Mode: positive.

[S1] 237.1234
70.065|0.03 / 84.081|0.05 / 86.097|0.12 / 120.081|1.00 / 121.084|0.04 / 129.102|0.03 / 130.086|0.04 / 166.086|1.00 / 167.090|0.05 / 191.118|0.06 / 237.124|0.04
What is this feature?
Likely formula C12H16N2O3 ([M+H]+, ion C12H17N2O3+). Class: Carboxylic acids and derivatives. RT 50 s.
Peak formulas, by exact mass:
84.081 C5H10N+
86.097 C5H12N+
120.081 C8H10N+
166.086 C9H12NO2+ (loss of C3H5NO)
191.118 C11H15N2O+ (loss of CH2O2)
237.124 C12H17N2O3+ (precursor)
Candidates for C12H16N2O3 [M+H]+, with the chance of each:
Ala-phe, CC(N)C(=O)NC(Cc1ccccc1)C(=O)O: 26%
beta-Ala-Phe, NCCC(=O)NC(Cc1ccccc1)C(=O)O: 5%
2-[[2-(methylamino)acetyl]amino]-3-phenylpropanoic acid, CNCC(=O)NC(Cc1ccccc1)C(=O)O (in silico): 3%
other: 66%

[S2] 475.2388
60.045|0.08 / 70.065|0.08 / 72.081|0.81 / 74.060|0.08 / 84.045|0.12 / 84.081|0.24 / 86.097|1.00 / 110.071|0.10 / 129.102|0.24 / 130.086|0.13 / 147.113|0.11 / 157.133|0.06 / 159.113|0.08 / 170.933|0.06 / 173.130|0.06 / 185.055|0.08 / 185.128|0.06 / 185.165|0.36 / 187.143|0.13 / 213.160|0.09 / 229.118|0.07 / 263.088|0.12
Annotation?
Likely formula C20H34N4O9 ([M+H]+, ion C20H35N4O9+). Class: Polypeptides. RT 53 s.
Peak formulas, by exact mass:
60.045 C2H6NO+
70.065 C4H8N+
72.081 C4H10N+
74.060 C3H8NO+
84.045 C4H6NO+
84.081 C5H10N+
86.097 C5H12N+
110.071 C5H8N3+
129.102 C6H13N2O+
130.086 C6H12NO2+
147.113 C6H15N2O2+
157.133 C8H17N2O+
159.113 C7H15N2O2+
185.055 C7H9N2O4+
185.128 C9H17N2O2+
185.165 C10H21N2O+
213.160 C11H21N2O2+
229.118 C10H17N2O4+
263.088 C9H15N2O7+

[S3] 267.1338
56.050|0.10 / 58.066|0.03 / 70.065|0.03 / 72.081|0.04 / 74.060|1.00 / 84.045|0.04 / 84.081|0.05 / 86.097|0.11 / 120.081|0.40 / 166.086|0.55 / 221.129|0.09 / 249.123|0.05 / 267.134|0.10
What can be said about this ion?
[M+H]+ of H-Thr-Phe-OH (C13H18N2O4); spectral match. CC(O)C(N)C(=O)NC(Cc1ccccc1)C(=O)O. (Organic acids and derivatives / Carboxylic acids and derivatives). RT 55 s.
Peak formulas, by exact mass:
56.050 C3H6N+
58.066 C3H8N+
70.065 C4H8N+
72.081 C4H10N+
74.060 C3H8NO+
84.045 C4H6NO+
84.081 C5H10N+
86.097 C5H12N+
120.081 C8H10N+ phenylalanine immonium
166.086 C9H12NO2+ (*NC(Cc1ccccc1)C(=O)O)
221.129 C12H17N2O2+ (loss of CH2O2)
249.123 C13H17N2O3+ (loss of H2O)
267.134 C13H19N2O4+ (precursor)

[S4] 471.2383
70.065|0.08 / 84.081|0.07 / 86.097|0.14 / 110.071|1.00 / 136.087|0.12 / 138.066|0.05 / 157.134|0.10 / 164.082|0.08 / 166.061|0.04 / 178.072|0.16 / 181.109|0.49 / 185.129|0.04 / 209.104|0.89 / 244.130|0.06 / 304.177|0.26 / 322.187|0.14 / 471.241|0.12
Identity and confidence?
Likely formula C20H34N6O5S ([M+H]+, ion C20H35N6O5S+). Class: Polypeptides. RT 57 s.
Peak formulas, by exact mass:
70.065 C4H8N+
84.081 C5H10N+
86.097 C5H12N+
110.071 C5H8N3+
136.087 C7H10N3+
138.066 C6H8N3O+
157.134 C8H17N2O+
164.082 C8H10N3O+
166.061 C7H8N3O2+
181.109 C8H13N4O+
209.104 C9H13N4O2+
244.130 C10H18N3O4+
304.177 C15H22N5O2+
322.187 C15H24N5O3+
471.241 C20H35N6O5S+ (precursor)
Candidates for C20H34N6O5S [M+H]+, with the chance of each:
CSCCC(NC(=O)C(CC(C)C)NC(=O)C(C)NC(=O)C(N)Cc1cnc[nH]1)C(=O)O (in silico): 10%
CCC(C)C(NC(=O)C(C)NC(=O)C(N)Cc1cnc[nH]1)C(=O)NC(CCSC)C(=O)O (in silico): 5%
other: 85%

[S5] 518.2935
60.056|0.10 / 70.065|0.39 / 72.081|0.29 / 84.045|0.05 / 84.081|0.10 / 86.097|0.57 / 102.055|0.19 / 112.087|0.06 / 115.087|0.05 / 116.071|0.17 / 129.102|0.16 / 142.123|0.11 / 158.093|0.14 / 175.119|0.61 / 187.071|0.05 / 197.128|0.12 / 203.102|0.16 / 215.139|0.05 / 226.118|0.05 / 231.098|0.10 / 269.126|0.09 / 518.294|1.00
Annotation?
Likely formula C21H39N7O8 ([M+H]+, ion C21H40N7O8+). Class: Polypeptides. RT 57 s.
Peak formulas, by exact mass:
70.065 C4H8N+
72.081 C4H10N+
84.045 C4H6NO+
84.081 C5H10N+
86.097 C5H12N+
102.055 C4H8NO2+
112.087 C5H10N3+
115.087 C5H11N2O+
116.071 C5H10NO2+
129.102 C6H13N2O+
142.123 C8H16NO+
158.093 C6H12N3O2+
175.119 C6H15N4O2+
187.071 C7H11N2O4+
197.128 C10H17N2O2+
203.102 C8H15N2O4+
215.139 C10H19N2O3+
226.118 C10H16N3O3+
231.098 C9H15N2O5+
269.126 C13H19NO5+•
518.294 C21H40N7O8+ (precursor)
Candidates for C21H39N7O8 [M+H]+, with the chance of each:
CC(C)CC(N)C(=O)NC(C(=O)NC(CCC(=O)O)C(=O)NC(CCCNC(=N)N)C(=O)O)C(C)O (in silico): 12%
CCC(C)C(N)C(=O)NC(C(=O)NC(CCC(=O)O)C(=O)NC(CCCNC(=N)N)C(=O)O)C(C)O (in silico): 3%
other: 85%

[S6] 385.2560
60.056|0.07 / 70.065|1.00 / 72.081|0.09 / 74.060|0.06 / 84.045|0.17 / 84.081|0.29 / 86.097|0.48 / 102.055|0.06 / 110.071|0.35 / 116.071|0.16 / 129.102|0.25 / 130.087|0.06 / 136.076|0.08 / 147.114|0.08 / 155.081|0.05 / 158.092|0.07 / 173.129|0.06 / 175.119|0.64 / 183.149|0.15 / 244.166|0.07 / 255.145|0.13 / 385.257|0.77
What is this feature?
Likely formula C17H32N6O4 ([M+H]+, ion C17H33N6O4+). RT 57 s.
Peak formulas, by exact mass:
70.065 C4H8N+
72.081 C4H10N+
74.060 C3H8NO+
84.045 C4H6NO+
84.081 C5H10N+
86.097 C5H12N+
102.055 C4H8NO2+
110.071 C5H8N3+
116.071 C5H10NO2+
129.102 C6H13N2O+
130.087 C6H12NO2+
136.076 C8H10NO+
147.114 C6H15N2O2+
155.081 C7H11N2O2+
158.092 C6H12N3O2+
173.129 C8H17N2O2+
175.119 C6H15N4O2+
183.149 C10H19N2O+
244.166 C11H22N3O3+
255.145 C11H19N4O3+
385.257 C17H33N6O4+ (precursor)

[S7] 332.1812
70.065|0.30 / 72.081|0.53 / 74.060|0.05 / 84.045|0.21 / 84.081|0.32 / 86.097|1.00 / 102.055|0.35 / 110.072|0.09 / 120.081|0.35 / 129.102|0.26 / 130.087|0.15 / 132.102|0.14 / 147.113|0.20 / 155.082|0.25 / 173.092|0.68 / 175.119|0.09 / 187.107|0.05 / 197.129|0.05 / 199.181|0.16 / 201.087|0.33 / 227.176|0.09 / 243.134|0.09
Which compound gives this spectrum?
Likely formula C14H25N3O6 ([M+H]+, ion C14H26N3O6+). RT 61 s.
Peak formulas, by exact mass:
70.065 C4H8N+
72.081 C4H10N+
74.060 C3H8NO+
84.045 C4H6NO+
84.081 C5H10N+
86.097 C5H12N+
102.055 C4H8NO2+
110.072 C5H8N3+
120.081 C8H10N+
129.102 C6H13N2O+
130.087 C6H12NO2+
132.102 C6H14NO2+
147.113 C6H15N2O2+
155.082 C7H11N2O2+
173.092 C7H13N2O3+
187.107 C8H15N2O3+
197.129 C10H17N2O2+
199.181 C11H23N2O+
201.087 C8H13N2O4+
227.176 C12H23N2O2+
243.134 C11H19N2O4+ (loss of C3H7NO2)
Candidates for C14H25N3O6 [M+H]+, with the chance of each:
Glu-Ala-Leu, CC(C)CC(NC(=O)C(C)NC(=O)C(N)CCC(=O)O)C(=O)O: 17%
Glu-Ala-Ile, CCC(C)C(NC(=O)C(C)NC(=O)C(N)CCC(=O)O)C(=O)O: 12%
other: 71%

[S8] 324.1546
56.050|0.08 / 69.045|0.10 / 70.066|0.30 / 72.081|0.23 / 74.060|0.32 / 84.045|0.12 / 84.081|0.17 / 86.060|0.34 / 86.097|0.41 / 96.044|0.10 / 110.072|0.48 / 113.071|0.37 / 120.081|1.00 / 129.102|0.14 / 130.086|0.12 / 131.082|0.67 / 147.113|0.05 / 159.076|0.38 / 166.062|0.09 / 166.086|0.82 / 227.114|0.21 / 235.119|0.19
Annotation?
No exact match. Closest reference: Glu-Val-Phe, CC(C)C(NC(=O)C(N)CCC(=O)O)C(=O)NC(Cc1ccccc1)C(=O)O ([M+H]+ 394.1973), shifted by -70.0419 (-C4H6O). Likely C15H21N3O5, observed as [M+H]+. Treat the relationship as a lead only. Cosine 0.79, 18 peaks. RT 62 s.
Peak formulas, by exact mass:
56.050 C3H6N+
70.066 C4H8N+
72.081 C4H10N+
74.060 C3H8NO+
84.045 C4H6NO+
84.081 C5H10N+
86.060 C4H8NO+
86.097 C5H12N+
96.044 C5H6NO+
110.072 C5H8N3+
113.071 C5H9N2O+
120.081 C8H10N+
129.102 C6H13N2O+
131.082 C5H11N2O2+
159.076 C6H11N2O3+
166.086 C9H12NO2+

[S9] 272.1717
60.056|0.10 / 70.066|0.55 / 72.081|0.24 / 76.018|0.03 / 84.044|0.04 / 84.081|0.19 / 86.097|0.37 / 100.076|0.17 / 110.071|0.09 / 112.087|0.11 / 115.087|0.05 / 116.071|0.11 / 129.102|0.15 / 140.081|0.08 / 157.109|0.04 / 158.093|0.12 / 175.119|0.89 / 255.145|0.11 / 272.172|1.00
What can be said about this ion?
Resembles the [M+H]+ spectrum of 2-(2-amino-5-carbamimidamidopentanamido)-3-methylpentanoic acid (CCC(C)C(NC(=O)C(N)CCCN=C(N)N)C(=O)O, m/z 288.2030); the precursor differs by -CH4. So [M+H]+ of C11H21N5O3. Treat the relationship as a lead only. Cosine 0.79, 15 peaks. RT 64 s.
Peak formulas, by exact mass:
70.066 C4H8N+
72.081 C4H10N+
84.081 C5H10N+
86.097 C5H12N+
112.087 C5H10N3+
115.087 C5H11N2O+
116.071 C5H10NO2+
129.102 C6H13N2O+
140.081 C6H10N3O+
157.109 C6H13N4O+
158.093 C6H12N3O2+
175.119 C6H15N4O2+ (loss of C5H7NO)
255.145 C11H19N4O3+ (loss of NH3)
272.172 C11H22N5O3+ (precursor)

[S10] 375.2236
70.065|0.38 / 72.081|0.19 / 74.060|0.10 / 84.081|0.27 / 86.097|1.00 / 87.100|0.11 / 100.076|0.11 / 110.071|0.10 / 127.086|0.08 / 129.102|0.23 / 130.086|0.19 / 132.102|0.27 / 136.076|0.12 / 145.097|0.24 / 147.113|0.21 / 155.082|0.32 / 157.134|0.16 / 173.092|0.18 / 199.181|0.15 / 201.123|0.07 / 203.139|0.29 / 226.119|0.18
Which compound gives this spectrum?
Likely formula C16H30N4O6 ([M+H]+, ion C16H31N4O6+). Class: Polypeptides. RT 66 s.
Peak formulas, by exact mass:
70.065 C4H8N+
72.081 C4H10N+
74.060 C3H8NO+
84.081 C5H10N+
86.097 C5H12N+
100.076 C5H10NO+
110.071 C5H8N3+
127.086 C6H11N2O+
129.102 C6H13N2O+
130.086 C6H12NO2+
132.102 C6H14NO2+
136.076 C8H10NO+
145.097 C6H13N2O2+
147.113 C6H15N2O2+
155.082 C7H11N2O2+
157.134 C8H17N2O+
173.092 C7H13N2O3+
199.181 C11H23N2O+
201.123 C9H17N2O3+
203.139 C9H19N2O3+
226.119 C10H16N3O3+

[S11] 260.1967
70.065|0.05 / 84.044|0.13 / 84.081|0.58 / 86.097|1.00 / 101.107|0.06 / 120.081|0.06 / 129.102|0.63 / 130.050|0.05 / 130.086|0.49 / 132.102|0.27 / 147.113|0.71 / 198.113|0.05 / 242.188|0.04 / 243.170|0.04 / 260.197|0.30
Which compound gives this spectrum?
Likely formula C12H25N3O3 ([M+H]+, ion C12H26N3O3+). Class: Carboxylic acids and derivatives. RT 70 s.
Peak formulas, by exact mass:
70.065 C4H8N+
84.044 C4H6NO+
84.081 C5H10N+
86.097 C5H12N+
101.107 C5H13N2+
120.081 C8H10N+
129.102 C6H13N2O+
130.050 C5H8NO3+
130.086 C6H12NO2+
132.102 C6H14NO2+
147.113 C6H15N2O2+
243.170 C12H23N2O3+ (loss of NH3)
260.197 C12H26N3O3+ (precursor)
Candidates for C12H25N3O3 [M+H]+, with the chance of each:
leucyllysine, CC(C)CC(N)C(=O)NC(CCCCN)C(=O)O: 13%
isoleucyl-lysine, CCC(C)C(N)C(=O)NC(CCCCN)C(=O)O: 4%
other: 83%

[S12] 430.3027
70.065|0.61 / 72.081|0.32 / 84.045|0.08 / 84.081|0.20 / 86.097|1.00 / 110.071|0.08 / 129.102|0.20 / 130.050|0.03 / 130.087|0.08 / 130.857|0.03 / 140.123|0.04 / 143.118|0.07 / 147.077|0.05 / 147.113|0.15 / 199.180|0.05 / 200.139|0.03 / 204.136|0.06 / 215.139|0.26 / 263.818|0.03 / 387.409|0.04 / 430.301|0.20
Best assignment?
Likely formula C20H39N5O5 ([M+H]+, ion C20H40N5O5+). Class: Polypeptides. RT 80 s.
Peak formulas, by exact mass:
70.065 C4H8N+
72.081 C4H10N+
84.045 C4H6NO+
84.081 C5H10N+
86.097 C5H12N+
110.071 C5H8N3+
129.102 C6H13N2O+
130.087 C6H12NO2+
143.118 C7H15N2O+
147.077 C5H11N2O3+
147.113 C6H15N2O2+
199.180 C11H23N2O+
215.139 C10H19N2O3+
430.301 C20H40N5O5+ (precursor)

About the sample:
Organism or sample type: Mus musculus
MS platform: Q Exactive
Preparation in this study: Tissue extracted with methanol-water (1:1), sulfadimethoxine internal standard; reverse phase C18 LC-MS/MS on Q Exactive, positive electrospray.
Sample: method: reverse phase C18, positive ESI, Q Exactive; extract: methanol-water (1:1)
Data set: ABX 3D Mouse Plates 1-16
Accession: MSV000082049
